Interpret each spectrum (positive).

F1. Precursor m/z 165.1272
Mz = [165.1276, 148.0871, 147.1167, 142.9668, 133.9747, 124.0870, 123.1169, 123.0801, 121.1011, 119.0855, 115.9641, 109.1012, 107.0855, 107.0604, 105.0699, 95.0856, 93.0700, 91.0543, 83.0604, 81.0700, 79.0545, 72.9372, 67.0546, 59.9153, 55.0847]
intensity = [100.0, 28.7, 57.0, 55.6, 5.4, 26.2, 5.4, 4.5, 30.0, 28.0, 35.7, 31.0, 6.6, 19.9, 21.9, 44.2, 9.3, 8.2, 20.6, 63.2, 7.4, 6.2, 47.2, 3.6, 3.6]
label = ["precursor", "", "C11H15+", "", "", "", "C9H15+", "C8H11O+", "C9H13+", "C9H11+", "", "C8H13+", "C8H11+", "", "C8H9+", "C7H11+", "C7H9+", "C7H7+", "", "C6H9+", "C6H7+", "", "C5H7+", "", ""]
ID: Composition C11H17O+; not identified further. Retention time: 431 s.

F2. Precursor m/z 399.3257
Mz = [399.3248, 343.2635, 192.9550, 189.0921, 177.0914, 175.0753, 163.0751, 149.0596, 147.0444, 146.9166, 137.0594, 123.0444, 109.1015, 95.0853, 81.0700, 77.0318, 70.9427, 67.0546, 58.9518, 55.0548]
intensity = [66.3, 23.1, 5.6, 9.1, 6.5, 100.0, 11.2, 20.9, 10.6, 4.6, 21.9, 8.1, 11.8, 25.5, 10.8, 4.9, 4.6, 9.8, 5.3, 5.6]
label = ["precursor", "C23H35O2+", "", "", "C11H13O2+", "C11H11O2+", "C10H11O2+", "C9H9O2+", "C9H7O2+", "", "C8H9O2+", "C7H7O2+", "C8H13+", "C7H11+", "C6H9+", "", "", "C5H7+", "", "C4H7+"]
ID: Ion formula probably C27H43O2+. This ion alone may not settle the call. Retention time: 432 s.

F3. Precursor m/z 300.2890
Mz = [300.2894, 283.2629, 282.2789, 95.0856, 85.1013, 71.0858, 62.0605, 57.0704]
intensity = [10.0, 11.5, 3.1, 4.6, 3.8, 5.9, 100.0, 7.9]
label = ["precursor", "C18H35O2+", "C18H36NO+", "C7H11+", "C6H13+", "C5H11+", "C2H8NO+", "C4H9+"]
ID: Putatively Palmitoylethanolamide (C18H37NO2, [M+H]+): CCCCCCCCCCCCCCCC(=O)NCCO Branching and double-bond position are not determined by this spectrum. Class: Organic acids and derivatives / Carboximidic acids and derivatives. Retention time: 434 s.

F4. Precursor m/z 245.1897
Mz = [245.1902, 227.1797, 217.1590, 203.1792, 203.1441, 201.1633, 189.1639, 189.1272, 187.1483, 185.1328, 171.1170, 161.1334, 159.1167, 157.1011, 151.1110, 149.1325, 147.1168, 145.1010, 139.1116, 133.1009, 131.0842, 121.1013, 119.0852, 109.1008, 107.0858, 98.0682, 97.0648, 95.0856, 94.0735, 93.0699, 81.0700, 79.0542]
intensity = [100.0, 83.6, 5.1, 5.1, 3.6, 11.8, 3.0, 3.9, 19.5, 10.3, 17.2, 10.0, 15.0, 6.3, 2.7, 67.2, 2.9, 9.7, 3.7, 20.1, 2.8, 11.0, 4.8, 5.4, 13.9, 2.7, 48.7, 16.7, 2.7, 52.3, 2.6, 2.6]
label = ["precursor", "C17H23+", "C15H21O+", "C15H23+", "", "C15H21+", "", "C13H17O+", "C14H19+", "C14H17+", "C13H15+", "C12H17+", "C12H15+", "C12H13+", "", "C11H17+", "", "C11H13+", "C9H15O+", "C10H13+", "", "C9H13+", "C9H11+", "C8H13+", "C8H11+", "", "C6H9O+", "C7H11+", "", "C7H9+", "", ""]
ID: Composition C17H25O+; not identified further. Retention time: 435 s.

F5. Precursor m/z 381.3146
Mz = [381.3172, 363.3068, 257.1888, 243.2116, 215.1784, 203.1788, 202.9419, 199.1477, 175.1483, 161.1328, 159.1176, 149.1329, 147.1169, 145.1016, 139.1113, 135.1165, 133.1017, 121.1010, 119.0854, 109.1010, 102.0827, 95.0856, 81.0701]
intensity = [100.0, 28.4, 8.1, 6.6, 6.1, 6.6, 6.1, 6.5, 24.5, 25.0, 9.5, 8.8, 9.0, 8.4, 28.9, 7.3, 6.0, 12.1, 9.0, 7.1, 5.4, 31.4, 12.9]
label = ["precursor", "", "", "C18H27+", "", "C15H23+", "", "C15H19+", "C13H19+", "C12H17+", "C12H15+", "C11H17+", "C11H15+", "C11H13+", "C9H15O+", "C10H15+", "C10H13+", "C9H13+", "C9H11+", "C8H13+", "", "C7H11+", "C6H9+"]
ID: Composition C27H41O+; not identified further. Retention time: 436 s.

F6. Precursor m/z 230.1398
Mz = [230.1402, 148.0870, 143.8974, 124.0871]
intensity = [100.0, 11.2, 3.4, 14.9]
label = ["precursor", "C8H10N3+", "", "C6H10N3+"]
ID: Composition C12H16N5+; not identified further. Retention time: 438 s.

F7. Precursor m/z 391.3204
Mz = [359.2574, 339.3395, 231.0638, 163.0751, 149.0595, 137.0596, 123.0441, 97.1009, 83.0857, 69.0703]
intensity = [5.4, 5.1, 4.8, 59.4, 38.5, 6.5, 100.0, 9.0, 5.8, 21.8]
label = ["", "", "", "C10H11O2+", "C9H9O2+", "C8H9O2+", "C7H7O2+", "C7H13+", "C6H11+", "C5H9+"]
ID: Composition C25H43O3+; not identified further. Likely class: Fatty Acyls. Retention time: 443 s.
Chance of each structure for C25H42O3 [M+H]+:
  1-(3,5-dihydroxyphenyl)nonadecan-2-one, CCCCCCCCCCCCCCCCCC(=O)Cc1cc(O)cc(O)c1 (10%)
  OCCCCCCCCCCC=CCCCCCCCc1cc(O)cc(O)c1 (in silico) (3%)
  something else (87%)

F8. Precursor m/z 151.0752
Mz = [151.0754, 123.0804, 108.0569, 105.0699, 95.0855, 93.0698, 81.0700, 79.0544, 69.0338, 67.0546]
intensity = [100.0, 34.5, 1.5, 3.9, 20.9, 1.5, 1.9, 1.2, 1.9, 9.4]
label = ["precursor", "C8H11O+", "", "C8H9+", "C7H11+", "C7H9+", "C6H9+", "C6H7+", "C4H5O+", "C5H7+"]
ID: Level 3: related to the [M+H]+ ion of 4-Methylcatechol, Cc1ccc(O)c(O)c1, with +C2H2 (+26.0157 Da). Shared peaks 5, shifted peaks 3. Likely C9H10O2, observed as [M+H]+. Most simply C2H2 more (two carbons and a double bond), position undetermined. Treat the relationship as a lead only. Retention time: 452 s.

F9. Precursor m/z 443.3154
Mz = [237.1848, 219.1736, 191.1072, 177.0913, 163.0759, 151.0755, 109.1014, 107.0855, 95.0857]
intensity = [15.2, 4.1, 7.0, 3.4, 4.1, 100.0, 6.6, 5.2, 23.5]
label = ["C15H25O2+", "C15H23O+", "C12H15O2+", "", "C10H11O2+", "C9H11O2+", "C8H13+", "C8H11+", "C7H11+"]
ID: Composition C28H43O4+; not identified further. Retention time: 457 s.

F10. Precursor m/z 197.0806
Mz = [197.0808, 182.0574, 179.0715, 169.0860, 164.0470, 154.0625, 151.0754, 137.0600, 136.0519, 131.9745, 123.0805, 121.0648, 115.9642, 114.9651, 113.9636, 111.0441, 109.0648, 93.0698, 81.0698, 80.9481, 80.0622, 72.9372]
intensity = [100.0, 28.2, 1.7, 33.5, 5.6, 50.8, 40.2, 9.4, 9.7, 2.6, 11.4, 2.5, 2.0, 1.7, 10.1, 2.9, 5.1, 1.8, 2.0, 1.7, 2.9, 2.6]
label = ["precursor", "C9H10O4+•", "", "C9H13O3+", "C9H8O3+•", "C8H10O3+•", "C9H11O2+", "C8H9O2+", "C8H8O2+•", "", "C8H11O+", "C8H9O+", "", "", "", "C6H7O2+", "C7H9O+", "", "", "", "", ""]
ID: C10H13O4+; most likely C10H12O4 as [M+H]+. No structure assigned. Retention time: 464 s.
Chance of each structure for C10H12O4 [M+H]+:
  2,6-dimethoxy-3,5-dimethylcyclohexa-2,5-diene-1,4-dione, COC1=C(C)C(=O)C(C)=C(OC)C1=O (7%)
  Aurantiogliocladin, COC1=C(OC)C(=O)C(C)=C(C)C1=O (5%)
  4,5-dimethoxy-3,6-dimethylcyclohexa-3,5-diene-1,2-dione, COC1=C(C)C(=O)C(=O)C(C)=C1OC (4%)
  something else (84%)

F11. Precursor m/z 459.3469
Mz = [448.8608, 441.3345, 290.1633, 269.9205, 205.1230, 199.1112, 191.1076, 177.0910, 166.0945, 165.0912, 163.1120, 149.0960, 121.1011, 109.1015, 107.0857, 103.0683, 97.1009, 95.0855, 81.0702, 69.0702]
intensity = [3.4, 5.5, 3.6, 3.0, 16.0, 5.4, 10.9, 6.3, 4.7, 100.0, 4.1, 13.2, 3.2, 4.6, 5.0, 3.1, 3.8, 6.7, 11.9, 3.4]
label = ["", "", "", "", "C13H17O2+", "C14H15O+", "C12H15O2+", "C11H13O2+", "", "C10H13O2+", "C11H15O+", "C10H13O+", "", "C8H13+", "C8H11+", "", "", "C7H11+", "C6H9+", ""]
ID: Composition C29H47O4+; not identified further. Likely class: Prenol lipids. Retention time: 472 s.

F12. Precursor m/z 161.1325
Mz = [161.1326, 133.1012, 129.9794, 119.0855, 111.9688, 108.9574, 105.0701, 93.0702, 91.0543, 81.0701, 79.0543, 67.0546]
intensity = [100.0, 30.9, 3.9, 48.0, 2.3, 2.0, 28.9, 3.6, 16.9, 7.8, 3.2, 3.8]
label = ["precursor", "C10H13+", "", "C9H11+", "", "", "C8H9+", "C7H9+", "C7H7+", "C6H9+", "C6H7+", "C5H7+"]
ID: Composition C12H17+; not identified further. Retention time: 474 s.

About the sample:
Organism: Mus musculus
Acquired on: Q Exactive
Study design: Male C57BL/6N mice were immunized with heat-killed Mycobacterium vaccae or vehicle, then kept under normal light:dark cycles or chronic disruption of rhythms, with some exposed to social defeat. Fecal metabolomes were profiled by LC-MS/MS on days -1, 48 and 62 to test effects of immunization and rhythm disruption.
Social defeat: SHC
Setting: normal light:dark cycle
Treatment: vehicle (borate-buffered saline)
Time: day -1
Strain: C57BL/6N
Material: feces
Method: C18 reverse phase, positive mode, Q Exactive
Latitude and longitude as deposited: 40.10 N, 107.25 W
Title: ONR Primary - Stool
